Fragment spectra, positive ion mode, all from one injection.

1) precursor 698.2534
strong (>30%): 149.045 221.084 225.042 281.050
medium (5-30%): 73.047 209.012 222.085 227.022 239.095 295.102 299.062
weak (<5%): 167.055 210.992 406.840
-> Unknown. Observed at 803 s.

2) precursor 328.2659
strong (>30%): 75.026 [C3H7S+]
medium (5-30%): 89.042 [C4H9S+] 93.037 [C3H9OS+] 117.073 [C6H13S+] 286.219 [C16H32NOS+] 304.231
-> Ion C19H38NOS+; neutral C19H37NOS, RDBE 2; structure open. Observed at 813 s.

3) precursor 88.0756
strong (>30%): 88.076 [C4H10NO+ (precursor)]
medium (5-30%): 56.965 61.028 70.065 [C4H8N+] 72.044 [C3H6NO+]
weak (<5%): 54.973 79.927
-> Ion C4H10NO+, likely [M+H]+ of C4H9NO; structure open. (p = 0.95). Observed at 895 s.
Chance of each structure for C4H9NO [M+H]+: Dimethylacetamide, CC(=O)N(C)C 18%; Butyramide, CCCC(N)=O 11%; 2-(1-Aziridinyl)ethanol, OCCN1CC1 10%; Isobutyramide, CC(C)C(N)=O 7%; N-ethylacetamide, CCNC(C)=O 3%; other 51%

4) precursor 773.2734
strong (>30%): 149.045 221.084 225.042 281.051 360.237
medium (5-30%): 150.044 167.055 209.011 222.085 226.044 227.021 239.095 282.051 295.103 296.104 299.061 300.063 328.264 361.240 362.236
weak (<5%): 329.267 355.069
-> Unknown. Observed at 824 s.

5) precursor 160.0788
strong (>30%): 75.026 [C3H7S+] 92.052 [C3H10NS+] 118.032 [C4H8NOS+]
medium (5-30%): 79.989 114.091 [C6H12NO+] 133.064 136.042
-> Best ion formula, uncertain: C7H14NOS+. (p = 0.57). Observed at 708 s.

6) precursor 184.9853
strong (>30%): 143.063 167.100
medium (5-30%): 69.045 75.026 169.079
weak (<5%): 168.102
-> Not annotated. Observed at 792 s.

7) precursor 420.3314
strong (>30%): 171.138 [C10H19O2+]
medium (5-30%): 57.070 [C4H9+] 74.096 75.026 149.044 [C5H9O5+] 360.241
weak (<5%): 117.073 149.023 286.219
-> Ion C22H46NO6+, likely [M+NH4]+ of C22H42O6; structure open. (p = 0.93). Observed at 713 s.
Chance of each structure for C22H42O6 [M+NH4]+: Triethylene glycol bis(2-ethylhexanoate), CCCCC(CC)C(=O)OCCOCCOCCOC(=O)C(CC)CCCC 22%; 2-[2-(2-octanoyloxyethoxy)ethoxy]ethyl octanoate, CCCCCCCC(=O)OCCOCCOCCOC(=O)CCCCCCC 4%; other 74%

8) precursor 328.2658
strong (>30%): 75.026 [C3H7S+]
medium (5-30%): 93.037 [C3H9OS+] 117.073 [C6H13S+] 286.219 [C16H32NOS+] 304.230
weak (<5%): 89.042 [C4H9S+]
-> C19H38NOS+ fits the precursor and fragments; [M+H]+ of C19H37NOS. Structure not assigned. Observed at 791 s.

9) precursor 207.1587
strong (>30%): 59.049 [C3H7O+] 73.065 [C4H9O+]
medium (5-30%): 63.033 78.870 143.099 166.084 179.069
-> Composition C10H23O4+; not identified further. Class: Organooxygen compounds. (p = 0.99). Observed at 777 s.
Chance of each structure for C10H22O4 [M+H]+: COCC(C)OCC(C)OCC(C)O 20%; 1-[3-(3-methoxypropoxy)propoxy]propan-1-ol, CCC(O)OCCCOCCCOC 3%; OCCCCOCCCOCCCO (in silico) 3%; other 74%

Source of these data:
Organisms in the study include: Aspergillaceae sp., Meruliaceae sp.
Acquired on: Q Exactive Plus
Study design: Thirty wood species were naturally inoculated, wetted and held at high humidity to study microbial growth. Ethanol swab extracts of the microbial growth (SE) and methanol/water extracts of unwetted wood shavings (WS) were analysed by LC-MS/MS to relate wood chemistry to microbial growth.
This injection: extract: 50/50 methanol/water; material: unwetted wood shavings
Title: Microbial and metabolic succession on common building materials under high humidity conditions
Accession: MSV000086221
